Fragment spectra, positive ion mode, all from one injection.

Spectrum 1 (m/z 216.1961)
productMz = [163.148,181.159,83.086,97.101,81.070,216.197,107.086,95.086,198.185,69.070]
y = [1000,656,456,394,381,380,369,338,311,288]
ion = ["C12H19+ (2 H2O + NH3 lost)","C12H21O+ (H2O + NH3 lost)","C6H11+ (C6H15NO2 lost)","C7H13+ (C5H13NO2 lost)","C6H9+ (C6H17NO2 lost)","C12H26NO2+ (precursor)","C8H11+ (C4H15NO2 lost)","C7H11+ (C5H15NO2 lost)","C12H24NO+ (H2O lost)","C5H9+ (C7H17NO2 lost)"]
-> Composition C12H26NO2+; not identified further. (p = 1.00). Elutes at 4.3 min.

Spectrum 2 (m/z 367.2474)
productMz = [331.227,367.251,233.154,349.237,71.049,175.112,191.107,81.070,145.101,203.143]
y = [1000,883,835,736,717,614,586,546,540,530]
ion = ["C21H31O3+ (2 H2O lost)","C21H35O5+ (precursor)","C15H21O2+ (C6H14O3 lost)","C21H33O4+ (H2O lost)","C4H7O+","C12H15O+ (C9H20O4 lost)","C12H15O2+ (C9H20O3 lost)","C6H9+","C11H13+","C14H19O+ (C7H16O4 lost)"]
-> Ion C21H35O5+, likely [M+H]+ of C21H34O5; structure open. (p = 0.94). Elutes at 4.2 min.

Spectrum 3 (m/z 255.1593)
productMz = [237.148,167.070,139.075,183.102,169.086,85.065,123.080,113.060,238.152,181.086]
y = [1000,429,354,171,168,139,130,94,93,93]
ion = ["C14H21O3+ (H2O lost)","C9H11O3+ (C5H12O lost)","C8H11O2+ (C6H12O2 lost)","C10H15O3+ (C4H8O lost)","C9H13O3+ (C5H10O lost)","C5H9O+ (C9H14O3 lost)","C8H11O+ (C6H12O3 lost)","C6H9O2+ (C8H14O2 lost)","","C10H13O3+ (C4H10O lost)"]
-> Composition C14H23O4+; not identified further. (p = 1.00). Elutes at 4.2 min.

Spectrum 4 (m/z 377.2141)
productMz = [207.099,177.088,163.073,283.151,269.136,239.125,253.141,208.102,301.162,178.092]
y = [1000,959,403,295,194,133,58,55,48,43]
ion = ["C8H11N6O+ (C6H18O5 lost)","C7H9N6+","C6H7N6+","C11H19N6O3+ (C3H10O3 lost)","","","","","C11H21N6O4+ (C3H8O2 lost)",""]
-> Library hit: COCN(CO)c1nc(N(COC)COC)nc(N(COC)COC)n1; C14H28N6O6; [M+H]+. Elutes at 4.4 min.

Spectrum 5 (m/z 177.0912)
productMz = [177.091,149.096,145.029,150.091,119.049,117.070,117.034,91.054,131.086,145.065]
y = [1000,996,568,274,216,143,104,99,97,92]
ion = ["C11H13O2+ (precursor)","C10H13O+ (CO lost)","","","C8H7O+ (C3H6O lost)","C9H9+ (C2H4O2 lost)","C8H5O+ (C3H8O lost)","C7H7+ (C4H6O2 lost)","C10H11+ (CH2O2 lost)","C10H9O+ (CH4O lost)"]
-> Composition C11H13O2+; not identified further. (p = 1.00). Elutes at 4.2 min.

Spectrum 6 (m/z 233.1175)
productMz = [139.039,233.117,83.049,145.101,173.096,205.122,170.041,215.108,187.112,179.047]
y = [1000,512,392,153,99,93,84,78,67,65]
ion = ["C7H7O3+ (C7H10 lost)","C14H17O3+ (precursor)","C5H7O+ (C9H10O2 lost)","C11H13+ (C3H4O3 lost)","C12H13O+ (C2H4O2 lost)","C13H17O2+ (CO lost)","","","C13H15O+ (CH2O2 lost)",""]
-> Composition C14H17O3+; not identified further. (p = 1.00). Elutes at 4.1 min.

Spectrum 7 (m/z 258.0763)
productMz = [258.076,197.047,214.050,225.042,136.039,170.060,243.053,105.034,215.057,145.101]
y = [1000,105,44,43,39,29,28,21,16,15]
ion = ["C14H12NO4+ (precursor)","C12H7NO2+•","C12H8NO3+ (C2H4O lost)","C13H7NO3+•","C7H6NO2+ (C7H6O2 lost)","C11H8NO+ (C3H4O3 lost)","C13H9NO4+•","C7H5O+ (C7H7NO3 lost)","C12H9NO3+•",""]
-> Ion C14H12NO4+, likely [M+H]+ of C14H11NO4; structure open. (p = 0.97). Elutes at 4.3 min.

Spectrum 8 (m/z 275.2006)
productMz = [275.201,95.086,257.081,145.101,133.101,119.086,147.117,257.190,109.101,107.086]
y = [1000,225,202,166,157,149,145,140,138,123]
ion = ["C18H27O2+ (precursor)","C7H11+ (C11H16O2 lost)","","C11H13+ (C7H14O2 lost)","C10H13+ (C8H14O2 lost)","C9H11+ (C9H16O2 lost)","C11H15+ (C7H12O2 lost)","C18H25O+ (H2O lost)","C8H13+ (C10H14O2 lost)","C8H11+ (C10H16O2 lost)"]
-> Composition C18H27O2+; not identified further. Class: Fatty Acyls. (p = 1.00). Elutes at 4.2 min.

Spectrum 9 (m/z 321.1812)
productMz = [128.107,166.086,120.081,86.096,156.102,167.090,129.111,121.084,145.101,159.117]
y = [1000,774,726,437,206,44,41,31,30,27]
ion = ["C7H14NO+ (C10H11NO3 lost)","C9H12NO2+ (C8H13NO2 lost)","C8H10N+","","","","","","",""]
-> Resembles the [M+H]+ spectrum of Valylphenylalanine (CC(C)C(N)C(O)=NC(Cc1ccccc1)C(=O)O, m/z 265.1547); the precursor differs by +C3H4O. So [M+H]+ of C17H24N2O4. The scaffold is a hypothesis. Elutes at 4.2 min.

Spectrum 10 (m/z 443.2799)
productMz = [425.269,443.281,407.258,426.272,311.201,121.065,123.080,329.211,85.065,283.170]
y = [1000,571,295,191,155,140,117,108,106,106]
ion = ["C27H37O4+ (H2O lost)","C27H39O5+ (precursor)","C27H35O3+ (2 H2O lost)","","C21H27O2+ (C6H12O3 lost)","C8H9O+","C8H11O+","C21H29O3+ (C6H10O2 lost)","C5H9O+","C19H23O2+ (C8H16O3 lost)"]
-> Composition C27H39O5+; not identified further. (p = 1.00). Elutes at 4.1 min.

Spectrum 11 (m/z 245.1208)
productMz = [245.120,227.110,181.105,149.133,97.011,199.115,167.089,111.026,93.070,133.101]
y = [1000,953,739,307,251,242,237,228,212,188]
ion = ["C12H21O3S+ (precursor)","C12H19O2S+ (H2O lost)","C11H17S+ (CH2O2 + H2O lost)","C11H17+ (CH4O3S lost)","C5H5S+ (C7H16O3 lost)","C11H19OS+ (CH2O2 lost)","C10H15S+ (C2H6O3 lost)","C6H7S+ (C6H14O3 lost)","C7H9+ (C5H12O3S lost)","C10H13+ (C2H8O3S lost)"]
-> Composition C12H21O3S+; not identified further. (p = 0.99). Elutes at 4.4 min.

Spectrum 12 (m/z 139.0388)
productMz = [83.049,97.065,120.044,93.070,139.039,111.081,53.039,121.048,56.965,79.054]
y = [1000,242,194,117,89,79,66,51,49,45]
ion = ["C5H7O+ (C2O2 lost)","","","","C7H7O3+ (precursor)","","C4H5+ (C3H2O3 lost)","","",""]
-> Composition C7H7O3+; not identified further. Possibly formed in the source. (p = 0.99). Elutes at 4.2 min.

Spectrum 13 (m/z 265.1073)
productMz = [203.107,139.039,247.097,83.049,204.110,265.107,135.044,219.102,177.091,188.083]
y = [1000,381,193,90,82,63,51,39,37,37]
ion = ["C13H15O2+ (CH2O3 lost)","C7H7O3+ (C7H10O2 lost)","C14H15O4+ (H2O lost)","C5H7O+ (C9H10O4 lost)","","C14H17O5+ (precursor)","C8H7O2+ (C6H10O3 lost)","","",""]
-> Composition C14H17O5+; not identified further. (p = 1.00). Elutes at 4.2 min.

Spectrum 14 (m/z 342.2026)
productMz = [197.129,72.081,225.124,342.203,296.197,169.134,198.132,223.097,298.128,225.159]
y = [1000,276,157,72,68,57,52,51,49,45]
ion = ["C10H17N2O2+ (C6H11NO3 lost)","C4H10N+","C11H17N2O3+ (C5H11NO2 lost)","C16H28N3O5+ (precursor)","C15H26N3O3+ (CH2O2 lost)","C9H17N2O+ (C7H11NO4 lost)","","C12H15O4+ (C4H13N3O lost)","",""]
-> Ion C16H28N3O5+, likely [M+H]+ of C16H27N3O5; structure open. Class: Carboxylic acids and derivatives. (p = 0.84). Elutes at 4.4 min.

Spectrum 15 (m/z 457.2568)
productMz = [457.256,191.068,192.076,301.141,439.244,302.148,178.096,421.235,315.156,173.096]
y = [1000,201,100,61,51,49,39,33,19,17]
ion = ["C25H38NaO6+ (precursor)","C9H12NaO3+","","C16H22NaO4+ (C9H16O2 lost)","C25H36NaO5+ (H2O lost)","C16H23NaO4+•","","","C17H24NaO4+ (C8H14O2 lost)","C12H13O+"]
-> Ion C25H38NaO6+, likely [M+Na]+ of C25H38O6; structure open. (p = 0.95). Elutes at 4.3 min.

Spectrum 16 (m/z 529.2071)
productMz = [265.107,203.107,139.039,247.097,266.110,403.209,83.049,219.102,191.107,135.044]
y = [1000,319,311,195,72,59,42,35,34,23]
ion = ["C14H17O5+","C13H15O2+","C7H7O3+","C14H15O4+","","","C5H7O+","","",""]
-> Composition C28H33O10+; not identified further. (p = 0.99). Elutes at 4.3 min.

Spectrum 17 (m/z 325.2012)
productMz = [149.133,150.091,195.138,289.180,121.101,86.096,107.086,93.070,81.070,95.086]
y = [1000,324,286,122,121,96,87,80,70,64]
ion = ["C11H17+ (C7H12O5 lost)","","C12H19O2+ (C6H10O3 lost)","C18H25O3+ (2 H2O lost)","","","C8H11+","C7H9+","C6H9+","C7H11+"]
-> Composition C18H29O5+; not identified further. (p = 0.96). Elutes at 4.4 min.

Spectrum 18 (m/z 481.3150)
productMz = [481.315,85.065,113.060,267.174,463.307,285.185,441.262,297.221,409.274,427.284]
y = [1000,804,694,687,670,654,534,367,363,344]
ion = ["C27H45O7+ (precursor)","C5H9O+","C6H9O2+","","C27H43O6+ (H2O lost)","","","","C27H37O3+ (H8O4 lost)","C27H39O4+ (3 H2O lost)"]
-> Ion C27H45O7+, likely [M+H]+ of C27H44O7; structure open. Class: Steroids and steroid derivatives. (p = 0.93). Elutes at 4.4 min.

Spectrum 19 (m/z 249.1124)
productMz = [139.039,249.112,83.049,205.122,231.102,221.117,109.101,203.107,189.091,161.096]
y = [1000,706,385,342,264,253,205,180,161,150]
ion = ["C7H7O3+ (C7H10O lost)","C14H17O4+ (precursor)","C5H7O+ (C9H10O3 lost)","C13H17O2+ (CO2 lost)","C14H15O3+ (H2O lost)","C13H17O3+ (CO lost)","C8H13+ (C6H4O4 lost)","C13H15O2+ (CH2O2 lost)","C12H13O2+ (C2H4O2 lost)","C11H13O+ (C3H4O3 lost)"]
-> Composition C14H17O4+; not identified further. (p = 1.00). Elutes at 4.4 min.

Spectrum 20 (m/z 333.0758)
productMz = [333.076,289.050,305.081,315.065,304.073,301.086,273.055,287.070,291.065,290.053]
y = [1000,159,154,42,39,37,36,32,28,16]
ion = ["C20H13O5+ (precursor)","","C19H13O4+ (CO lost)","C20H11O4+ (H2O lost)","C19H12O4+•","","","C19H11O3+ (CH2O2 lost)","C18H11O4+ (C2H2O lost)",""]
-> Composition C20H13O5+; not identified further. (p = 0.99). Elutes at 4.4 min.

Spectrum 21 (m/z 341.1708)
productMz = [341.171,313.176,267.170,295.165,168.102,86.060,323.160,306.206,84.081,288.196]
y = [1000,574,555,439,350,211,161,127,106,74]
ion = ["C16H25N2O6+ (precursor)","C15H25N2O5+ (CO lost)","C14H23N2O3+ (C2H2O3 lost)","C15H23N2O4+ (CH2O2 lost)","C9H14NO2+ (C7H11NO4 lost)","C4H8NO+","C16H23N2O5+ (H2O lost)","","C5H10N+",""]
-> Composition C16H25N2O6+; not identified further. (p = 0.99). Elutes at 4.2 min.

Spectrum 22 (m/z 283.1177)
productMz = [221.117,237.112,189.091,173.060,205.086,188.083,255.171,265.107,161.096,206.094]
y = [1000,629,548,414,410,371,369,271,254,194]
ion = ["C13H17O3+ (CH2O3 lost)","C13H17O4+ (CH2O2 lost)","C12H13O2+ (C2H6O4 lost)","C11H9O2+ (C3H10O4 lost)","C12H13O3+ (C2H6O3 lost)","C12H12O2+•","","C14H17O5+ (H2O lost)","C11H13O+ (C3H6O5 lost)","C12H14O3+•"]
-> Ion C14H19O6+, likely [M+H]+ of C14H18O6; structure open. (p = 0.92). Elutes at 4.2 min.

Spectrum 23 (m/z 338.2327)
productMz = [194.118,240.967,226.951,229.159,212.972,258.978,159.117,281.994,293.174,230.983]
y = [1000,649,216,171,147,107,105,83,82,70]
ion = ["C11H16NO2+ (C8H16O2 lost)","","","C16H21O+ (C3H11NO3 lost)","","","C12H15+ (C7H17NO4 lost)","","C17H25O4+ (C2H7N lost)",""]
-> Composition C19H32NO4+; not identified further. (p = 0.90). Elutes at 4.1 min.

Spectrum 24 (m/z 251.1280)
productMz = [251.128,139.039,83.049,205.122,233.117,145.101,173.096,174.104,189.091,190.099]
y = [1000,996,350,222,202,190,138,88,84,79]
ion = ["C14H19O4+ (precursor)","C7H7O3+ (C7H12O lost)","C5H7O+ (C9H12O3 lost)","C13H17O2+ (CH2O2 lost)","C14H17O3+ (H2O lost)","C11H13+ (C3H6O4 lost)","C12H13O+ (C2H6O3 lost)","","C12H13O2+ (C2H6O2 lost)",""]
-> Composition C14H19O4+; not identified further. Class: Pyrans. (p = 1.00). Elutes at 4.3 min.

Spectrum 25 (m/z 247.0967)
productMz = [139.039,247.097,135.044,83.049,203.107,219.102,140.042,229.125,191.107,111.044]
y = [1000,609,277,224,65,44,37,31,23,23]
ion = ["C7H7O3+ (C7H8O lost)","C14H15O4+ (precursor)","C8H7O2+ (C6H8O2 lost)","C5H7O+ (C9H8O3 lost)","C13H15O2+ (CO2 lost)","C13H15O3+ (CO lost)","","","",""]
-> Composition C14H15O4+; not identified further. (p = 1.00). Elutes at 4.1 min.
Candidates, with the chance of each: COc1cc(-c2c(C)cccc2O)oc(=O)c1C as [M+H]+ (in silico): 7%; Infectopyrone, COc1cc(C(C)=CC(C)=CC(=O)O)oc(=O)c1C as [M+H-H2O]+: 6%; COc1cc(=O)oc(C=CC=CC=CC=O)c1C as [M+H]+ (in silico): 3%; other: 84%

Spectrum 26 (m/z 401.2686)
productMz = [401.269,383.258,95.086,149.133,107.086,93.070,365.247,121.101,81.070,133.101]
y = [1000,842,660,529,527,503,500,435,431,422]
ion = ["C25H37O4+ (precursor)","C25H35O3+ (H2O lost)","C7H11+","C11H17+","C8H11+","C7H9+","C25H33O2+ (2 H2O lost)","","C6H9+","C10H13+"]
-> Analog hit: terpestacin | CC1=CCC2(C)C(=O)C(=O)C(=C(C)CO)C2CCC(C)C(O)CCC(C)=CCC1 | [M+H]+ | delta -2.0157 | -H2. So [M+H]+ of C25H36O4. The link is tentative. Elutes at 4.4 min.

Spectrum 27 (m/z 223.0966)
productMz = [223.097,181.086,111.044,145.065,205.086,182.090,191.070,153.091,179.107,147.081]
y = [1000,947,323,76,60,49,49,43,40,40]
ion = ["C12H15O4+ (precursor)","C10H13O3+ (C2H2O lost)","C6H7O2+ (C6H8O2 lost)","C10H9O+ (C2H6O3 lost)","C12H13O3+ (H2O lost)","","C11H11O3+ (CH4O lost)","C9H13O2+ (C3H2O2 lost)","C11H15O2+ (CO2 lost)","C10H11O+ (C2H4O3 lost)"]
-> Composition C12H15O4+; not identified further. (p = 1.00). Elutes at 4.2 min.

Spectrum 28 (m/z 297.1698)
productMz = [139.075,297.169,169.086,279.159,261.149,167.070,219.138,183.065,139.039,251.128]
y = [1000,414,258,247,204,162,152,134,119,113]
ion = ["C8H11O2+ (C8H14O3 lost)","C16H25O5+ (precursor)","C9H13O3+ (C7H12O2 lost)","C16H23O4+ (H2O lost)","C16H21O3+ (2 H2O lost)","C9H11O3+ (C7H14O2 lost)","C14H19O2+ (C2H6O3 lost)","C9H11O4+ (C7H14O lost)","C7H7O3+ (C9H18O2 lost)","C14H19O4+ (C2H6O lost)"]
-> Composition C16H25O5+; not identified further. (p = 0.98). Elutes at 4.3 min.

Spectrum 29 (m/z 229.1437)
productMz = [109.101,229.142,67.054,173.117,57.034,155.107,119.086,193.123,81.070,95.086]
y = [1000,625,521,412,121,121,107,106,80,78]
ion = ["C8H13+ (C4H8O4 lost)","C12H21O4+ (precursor)","C5H7+ (C7H14O4 lost)","C9H17O3+ (C3H4O lost)","C3H5O+ (C9H16O3 lost)","C9H15O2+ (C3H6O2 lost)","C9H11+ (C3H10O4 lost)","C12H17O2+ (2 H2O lost)","C6H9+ (C6H12O4 lost)","C7H11+ (C5H10O4 lost)"]
-> Ion C12H21O4+, likely [M+H]+ of C12H20O4; structure open. (p = 0.94). Elutes at 4.4 min.

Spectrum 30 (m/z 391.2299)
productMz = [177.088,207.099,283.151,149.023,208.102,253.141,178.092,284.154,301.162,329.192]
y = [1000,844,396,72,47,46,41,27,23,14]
ion = ["C7H9N6+","C8H11N6O+ (C7H20O5 lost)","","","","","","","C11H21N6O4+ (C4H10O2 lost)","C13H25N6O4+ (C2H6O2 lost)"]
-> C15H30N6O6, seen as [M+H]+. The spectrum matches Hexa(methoxymethyl)melamine, COCN(COC)c1nc(N(COC)COC)nc(N(COC)COC)n1 (MSI level 2). Compound class: Organic nitrogen compounds / Organonitrogen compounds. Elutes at 4.4 min.

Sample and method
Sample origin: Alternaria
Acquired on: Q Exactive
Study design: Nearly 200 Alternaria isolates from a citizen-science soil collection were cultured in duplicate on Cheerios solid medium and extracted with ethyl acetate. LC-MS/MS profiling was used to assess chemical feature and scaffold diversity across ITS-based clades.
Material: fungal culture extract
Time: 3 weeks
Method: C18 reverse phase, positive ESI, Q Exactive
Extract: ethyl acetate
Project: Chemical and Genetic Fungal Diversity
